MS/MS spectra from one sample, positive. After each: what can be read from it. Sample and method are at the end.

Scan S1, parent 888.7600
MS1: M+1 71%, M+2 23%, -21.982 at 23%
strong (>30%): 616.4998 615.4899 591.4987 589.4824 [C35H66NaO5+] 576.5108 575.5029
medium (5-30%): 615.5168 [C36H71O7+] 602.5101 [C36H69NNaO4+] 601.5119 [C37H70NaO4+] 595.4835 595.4519 592.4981 [C36H66NO5+] 590.5040 [C33H68NO7+] 577.5178 339.2690 [C24H35O+] 279.2273 [C16H32NaO2+] 261.2267 161.1344
ID: Composition C53H103NNaO7+; not identified further. This ion alone may not settle the call. RT 7.4 min. CE 20.

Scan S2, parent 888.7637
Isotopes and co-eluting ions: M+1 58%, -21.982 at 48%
strong (>30%): 615.4949 [C37H68NaO5+] 592.4993 591.4958 576.4996 575.5024
medium (5-30%): 853.7255 617.4995 616.5016 595.4766 595.4526 589.4633 577.5073 279.2390 261.2173 [C16H30NaO+] 243.2124 [C18H27+] 149.1323 [C11H17+] 121.1011 [C9H13+] 109.1080
ID: Composition C53H103NNaO7+; not identified further. This ion alone may not settle the call. RT 7.4 min. CE 20.

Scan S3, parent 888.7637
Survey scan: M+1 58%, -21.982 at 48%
strong (>30%): 616.5011 615.4990 [C37H68NaO5+] 591.4982 576.5068 575.5074 [C37H67O4+]
medium (5-30%): 888.7518 853.7173 617.5101 [C37H70NaO5+] 599.4955 595.4679 592.4999 577.5118 576.4851 [C32H66NO7+] 279.2317 261.2293 261.2178 [C16H30NaO+] 251.2389 [C17H31O+] 135.1191
ID: Composition C53H103NNaO7+; not identified further. This ion alone may not settle the call. RT 7.4 min. CE 20.

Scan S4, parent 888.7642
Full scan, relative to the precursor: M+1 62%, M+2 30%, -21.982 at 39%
strong (>30%): 616.4973 615.4960 [C37H68NaO5+] 592.4948 591.4965 576.5021 [C36H66NO4+] 575.5020
medium (5-30%): 888.7562 [C53H103NNaO7+ (precursor)] 871.7285 854.7269 617.5146 [C37H70NaO5+] 597.4824 595.4705 573.4858 [C35H66NaO4+] 313.2675 279.2297 261.2219 [C18H29O+] 165.1296 147.1188
ID: Composition C53H103NNaO7+; not identified further. This ion alone may not settle the call. RT 7.4 min. CE 20.

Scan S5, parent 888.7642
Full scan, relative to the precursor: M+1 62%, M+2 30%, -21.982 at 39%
strong (>30%): 615.4966 [C37H68NaO5+] 591.4907 576.5027 575.4997
medium (5-30%): 888.7701 [C53H103NNaO7+ (precursor)] 872.7321 [C52H99NNaO7+ (CH4 lost)] 871.7306 [C53H100NaO7+ (NH3 lost)] 854.7413 616.5253 [C37H71NNaO4+] 616.4914 [C36H67NNaO5+] 595.4700 592.4956 592.4747 591.5171 [C34H71O7+] 577.5052 279.2308 261.2194 147.1196
ID: Composition C53H103NNaO7+; not identified further. This ion alone may not settle the call. RT 7.4 min. CE 20.

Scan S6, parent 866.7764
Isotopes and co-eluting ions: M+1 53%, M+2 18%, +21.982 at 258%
strong (>30%): 578.5246 577.5364 577.5083 575.5040 549.4895 [C35H65O4+]
medium (5-30%): 579.5283 576.5079 575.5361 [C38H71O3+] 550.4927 339.2925
weak (<5%): 579.4984 [C36H67O5+] 550.4670 [C30H64NO7+]
ID: Composition C53H104NO7+; not identified further. Class: Glycerolipids. RT 7.4 min. CE 20.

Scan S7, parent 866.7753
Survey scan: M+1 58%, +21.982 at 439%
strong (>30%): 577.5187 [C37H69O4+]
medium (5-30%): 578.5427 578.5142 [C36H68NO4+] 576.5013 575.4998 550.4930 549.4865 [C35H65O4+] 265.2368 239.2317
ID: Composition C53H104NO7+; not identified further. Class: Glycerolipids. RT 7.4 min. CE 20.

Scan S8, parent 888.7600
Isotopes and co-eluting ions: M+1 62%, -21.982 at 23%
strong (>30%): 615.4985 [C37H68NaO5+] 591.4968 576.5003 575.5020
medium (5-30%): 872.7203 871.7578 854.7298 853.7382 616.5106 [C35H70NO7+] 616.4866 [C36H67NNaO5+] 595.4708 592.4988 584.7175 577.5067 279.2275 [C16H32NaO2+] 261.2284 261.2164 243.2180
ID: Composition C53H103NNaO7+; not identified further. This ion alone may not settle the call. RT 7.4 min. CE 20.

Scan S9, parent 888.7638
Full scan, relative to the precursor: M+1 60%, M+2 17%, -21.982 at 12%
strong (>30%): 616.5048 615.5006 [C37H68NaO5+] 591.4993 576.5118 575.5033
medium (5-30%): 617.5058 597.4792 595.4683 592.5033 577.5127 [C35H70NaO4+] 574.4994 [C33H68NO6+] 515.4153 491.3706 [C28H52NaO5+] 279.2318 261.2212 241.1715 137.1350 133.0986
ID: Composition C53H103NNaO7+; not identified further. This ion alone may not settle the call. RT 7.5 min. CE 20.

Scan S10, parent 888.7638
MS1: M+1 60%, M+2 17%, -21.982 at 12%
strong (>30%): 616.4995 615.4995 [C37H68NaO5+] 592.5070 591.4991 576.5007 575.5010
medium (5-30%): 871.7578 854.7415 853.7412 745.5851 617.5043 589.4398 [C34H62NaO6+] 577.5248 492.3671 [C27H51NNaO5+] 279.2288 [C16H32NaO2+] 261.2152 135.1193 123.1196
ID: Composition C53H103NNaO7+; not identified further. This ion alone may not settle the call. RT 7.5 min. CE 20.

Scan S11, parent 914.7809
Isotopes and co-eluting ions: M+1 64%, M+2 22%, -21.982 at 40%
strong (>30%): 617.5136 [C39H69O5+] 615.5021 [C39H67O5+] 602.5202 601.5179 [C39H69O4+]
medium (5-30%): 914.7833 [C57H104NO7+ (precursor)] 897.7705 879.7260 618.5142 616.5032 603.5195 600.5048 599.5029 [C39H67O4+] 279.2325 [C18H31O2+] 261.2259 163.1497 147.1167 [C11H15+] 137.1336 [C10H17+] 119.0793
ID: Composition C57H104NO7+; not identified further. Class: Glycerolipids. RT 7.5 min. CE 20.

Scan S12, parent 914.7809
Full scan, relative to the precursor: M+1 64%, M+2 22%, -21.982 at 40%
strong (>30%): 618.5219 617.5123 [C39H69O5+] 616.5057 615.4976 [C39H67O5+] 602.5175 [C38H68NO4+] 601.5362 [C36H73O6+] 601.5068
medium (5-30%): 897.7620 [C57H101O7+ (NH3 lost)] 879.7087 619.5051 604.6733 [C42H86N+] 603.5358 [C39H71O4+] 597.4821 338.2679 [C20H36NO3+] 279.2378 261.2177 243.2095 [C18H27+] 149.1327 [C11H17+]
ID: Composition C57H104NO7+; not identified further. Class: Glycerolipids. RT 7.5 min. CE 20.

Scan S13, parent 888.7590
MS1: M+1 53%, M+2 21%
strong (>30%): 616.4825 615.5037 591.4958 575.5291 575.4982 [C35H68NaO4+] 259.2039
medium (5-30%): 615.5432 592.5095 591.5214 [C34H71O7+] 591.4727 577.5187 576.5084 515.4063 [C31H56NaO4+] 279.2520 279.1981 261.2127 163.1149 121.1011 [C9H13+]
ID: Composition C53H103NNaO7+; not identified further. This ion alone may not settle the call. RT 7.5 min. CE 20.

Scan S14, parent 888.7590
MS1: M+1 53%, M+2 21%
strong (>30%): 873.7314 616.5118 [C35H70NO7+] 615.4982 [C37H68NaO5+] 591.5013 [C37H67O5+] 577.5283 576.5152 [C33H70NO6+] 575.5032
medium (5-30%): 888.7477 855.9178 853.7191 616.4782 592.6764 [C41H86N+] 591.4701 565.7257 468.3799 261.2148 137.1297 121.0976
ID: Composition C53H103NNaO7+; not identified further. This ion alone may not settle the call. RT 7.5 min. CE 20.

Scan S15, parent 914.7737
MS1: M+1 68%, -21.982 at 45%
strong (>30%): 617.5103 [C39H69O5+] 616.5032 615.4941 [C39H67O5+] 601.5137
medium (5-30%): 897.7523 [C57H101O7+ (NH3 lost)] 879.7274 618.5109 617.5389 616.5236 615.5420 603.5345 [C39H71O4+] 602.5368 [C35H72NO6+] 602.5016 [C34H68NO7+] 601.5436 523.4755 506.7296 261.2223 [C18H29O+] 259.2072 [C18H27O+]
ID: Composition C57H104NO7+; not identified further. RT 7.5 min. CE 20.

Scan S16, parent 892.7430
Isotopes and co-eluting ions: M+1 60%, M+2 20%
strong (>30%): 597.4866 [C39H65O4+] 595.4671 [C39H63O4+]
medium (5-30%): 892.7394 [C57H98NO6+ (precursor)] 876.6976 876.6680 875.7015 599.4945 598.5008 [C35H68NO6+] 598.4807 [C38H64NO4+] 595.4944 [C36H67O6+] 592.5074 [C40H66NO2+] 591.5143 [C41H67O2+] 591.4893 340.2903 261.2231 [C18H29O+] 161.1317 [C12H17+] 149.1322 [C11H17+] 107.0838
ID: Composition C57H98NO6+; not identified further. Class: Glycerolipids. RT 7.6 min. CE 20.

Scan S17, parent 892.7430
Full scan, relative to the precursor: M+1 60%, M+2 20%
strong (>30%): 598.4933 597.4840 [C39H65O4+] 595.4734 [C39H63O4+]
medium (5-30%): 892.7354 [C57H98NO6+ (precursor)] 876.7101 [C56H94NO6+ (CH4 lost)] 875.6942 860.8395 605.5501 [C39H73O4+] 596.4610 592.5209 592.4847 591.4924 337.2847 328.7933 317.2538 261.2236 161.1356 121.1071
ID: Lipid: TG 54:8 (C57H94O6, [M+NH4]+). RT 7.6 min. CE 20.

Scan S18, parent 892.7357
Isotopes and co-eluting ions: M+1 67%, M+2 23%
strong (>30%): 892.7464 [C57H98NO6+ (precursor)] 598.4856 [C38H64NO4+] 597.4872 [C39H65O4+] 595.4708 [C39H63O4+]
medium (5-30%): 876.7331 875.7362 875.7023 599.5112 599.4844 596.4810 591.5002 [C37H67O5+] 317.2561 261.2161 149.1378 147.1186 133.1029 121.1036 107.0876
ID: Composition C57H98NO6+; not identified further. Class: Glycerolipids. RT 7.6 min. CE 20.

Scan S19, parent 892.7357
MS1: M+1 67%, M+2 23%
strong (>30%): 892.7336 [C57H98NO6+ (precursor)] 598.4957 597.4843 [C39H65O4+]
medium (5-30%): 876.7275 875.7098 [C57H95O6+ (NH3 lost)] 599.5045 [C39H67O4+] 596.4921 [C35H66NO6+] 596.4457 595.4841 595.4583 261.2226 [C18H29O+] 149.1241 147.1155 [C11H15+] 135.1191 121.1024 [C9H13+]
weak (<5%): 604.5551 [C35H74NO6+] 317.2680 [C18H37O4+]
ID: Composition C57H98NO6+; not identified further. Class: Glycerolipids. RT 7.6 min. CE 20.

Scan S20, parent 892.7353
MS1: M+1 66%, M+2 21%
strong (>30%): 892.7335 [C57H98NO6+ (precursor)] 597.4834 [C39H65O4+] 595.4705 [C39H63O4+]
medium (5-30%): 876.7116 [C56H94NO6+ (CH4 lost)] 875.7425 875.7037 599.4997 [C39H67O4+] 598.5066 [C35H68NO6+] 598.4809 [C38H64NO4+] 596.4727 317.2463 [C21H33O2+] 261.2198 [C18H29O+] 135.1187
weak (<5%): 147.1169 [C11H15+] 134.1039
ID: Composition C57H98NO6+; not identified further. Class: Glycerolipids. RT 7.6 min. CE 20.

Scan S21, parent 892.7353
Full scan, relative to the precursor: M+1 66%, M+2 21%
strong (>30%): 892.7359 [C57H98NO6+ (precursor)] 598.4880 597.4853 [C39H65O4+] 595.4717 [C39H63O4+]
medium (5-30%): 876.7071 [C56H94NO6+ (CH4 lost)] 875.7372 875.7042 599.4918 596.4733 337.2717 [C21H37O3+] 261.2237 135.1181 [C10H15+] 121.1012 [C9H13+] 109.1011 [C8H13+]
weak (<5%): 243.2118 [C18H27+]
ID: Composition C57H98NO6+; not identified further. Class: Glycerolipids. RT 7.6 min. CE 20.

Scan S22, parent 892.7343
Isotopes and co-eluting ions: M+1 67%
strong (>30%): 892.7419 [C57H98NO6+ (precursor)] 598.4911 597.4881 [C39H65O4+] 595.4713 [C39H63O4+]
medium (5-30%): 877.7173 876.7065 [C56H94NO6+ (CH4 lost)] 875.7096 [C57H95O6+ (NH3 lost)] 599.4941 596.4738 261.2262 135.1199 135.1115 121.1022 [C9H13+]
weak (<5%): 337.2678 333.2540 261.2135 243.2092 [C18H27+] 147.1205
ID: triacylglycerol; TG 54:8; C57H94O6; [M+NH4]+. RT 7.6 min. CE 20.

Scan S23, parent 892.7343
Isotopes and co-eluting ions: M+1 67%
strong (>30%): 598.4927 597.4870 [C39H65O4+] 595.4698 [C39H63O4+]
medium (5-30%): 876.7039 [C56H94NO6+ (CH4 lost)] 875.7043 599.4902 596.4796 261.2212 [C18H29O+] 161.1313 [C12H17+] 135.1184 121.1021 [C9H13+]
weak (<5%): 335.2490 263.2321 259.2068 [C18H27O+] 175.1400 149.1326 [C11H17+] 123.1175 [C9H15+] 109.1033
ID: Composition C57H98NO6+; not identified further. Class: Glycerolipids. RT 7.7 min. CE 20.

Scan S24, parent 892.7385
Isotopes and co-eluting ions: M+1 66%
strong (>30%): 892.7397 [C57H98NO6+ (precursor)] 598.4918 597.4869 [C39H65O4+] 595.4687 [C39H63O4+]
medium (5-30%): 876.7184 875.7096 [C57H95O6+ (NH3 lost)] 599.4980 596.4742 317.2459 [C21H33O2+] 261.2227 [C18H29O+] 161.1344 135.1159 [C10H15+] 121.1017 [C9H13+]
weak (<5%): 877.7191 149.1327 [C11H17+]
ID: [M+NH4]+ of TG 54:8, C57H94O6 (rule-based lipid annotation). Only the total of carbons and double bonds is known. RT 7.7 min. CE 20.

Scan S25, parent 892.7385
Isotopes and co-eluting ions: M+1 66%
strong (>30%): 892.7365 [C57H98NO6+ (precursor)] 598.4903 597.4850 [C39H65O4+] 595.4709 [C39H63O4+]
medium (5-30%): 876.7126 [C56H94NO6+ (CH4 lost)] 875.7358 875.6978 599.4825 596.4752 317.2467 [C21H33O2+] 261.2208 [C18H29O+] 135.1189 121.1024 [C9H13+]
weak (<5%): 335.2562 [C21H35O3+] 161.1326 [C12H17+] 147.1158 [C11H15+] 133.1007 [C10H13+] 109.1039
ID: Level 3: TG 54:8 | C57H94O6 | [M+NH4]+. RT 7.7 min. CE 20.

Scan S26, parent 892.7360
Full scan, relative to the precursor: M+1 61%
strong (>30%): 892.7388 [C57H98NO6+ (precursor)] 598.4911 597.4867 [C39H65O4+] 595.4711 [C39H63O4+]
medium (5-30%): 876.7098 [C56H94NO6+ (CH4 lost)] 875.7488 875.7104 [C57H95O6+ (NH3 lost)] 599.4901 596.4781 317.2432 261.2210 [C18H29O+] 149.1339 135.1184 121.1008 [C9H13+]
weak (<5%): 161.1326 [C12H17+]
ID: triacylglycerol; TG 54:8; C57H94O6; [M+NH4]+. RT 7.7 min. CE 20.

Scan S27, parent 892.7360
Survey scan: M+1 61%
strong (>30%): 892.7349 [C57H98NO6+ (precursor)] 598.4904 597.4857 [C39H65O4+] 595.4733 [C39H63O4+]
medium (5-30%): 876.7101 [C56H94NO6+ (CH4 lost)] 875.7113 [C57H95O6+ (NH3 lost)] 599.5023 [C39H67O4+] 596.4876 [C35H66NO6+] 596.4590 317.2493 [C21H33O2+] 263.2360 [C18H31O+] 261.2246 133.1027
weak (<5%): 599.4749 337.2617 161.1305 149.1328 [C11H17+] 135.1162 [C10H15+]
ID: triacylglycerol; TG 54:8; C57H94O6; [M+NH4]+. RT 7.7 min. CE 20.

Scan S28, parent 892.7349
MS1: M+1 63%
strong (>30%): 892.7332 [C57H98NO6+ (precursor)] 598.4891 597.4869 [C39H65O4+] 595.4718 [C39H63O4+]
medium (5-30%): 876.7137 [C56H94NO6+ (CH4 lost)] 875.7164 [C57H95O6+ (NH3 lost)] 875.6853 599.4942 596.4673 [C38H62NO4+] 317.2513 261.2205 [C18H29O+] 149.1316 [C11H17+] 135.1160 [C10H15+] 121.0989 109.1031
weak (<5%): 263.2410 161.1308
ID: Composition C57H98NO6+; not identified further. Class: Glycerolipids. RT 7.7 min. CE 20.

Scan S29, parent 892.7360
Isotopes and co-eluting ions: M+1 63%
strong (>30%): 892.7355 [C57H98NO6+ (precursor)] 598.4897 597.4862 [C39H65O4+] 595.4694 [C39H63O4+]
medium (5-30%): 876.7253 875.7122 [C57H95O6+ (NH3 lost)] 599.4962 596.4781 261.2211 [C18H29O+] 135.1177 [C10H15+] 121.1020 [C9H13+]
weak (<5%): 876.6885 161.1351 147.1185
ID: Level 3: TG 54:8 | C57H94O6 | [M+NH4]+. RT 7.7 min. CE 20.

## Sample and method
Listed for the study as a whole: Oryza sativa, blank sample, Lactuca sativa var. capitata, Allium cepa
Acquired on: Waters Xevo G2 Q-Tof
This injection: tissue: Endosperm; organism: Triticum aestivum; cultivar: Nanbu komugi
Study: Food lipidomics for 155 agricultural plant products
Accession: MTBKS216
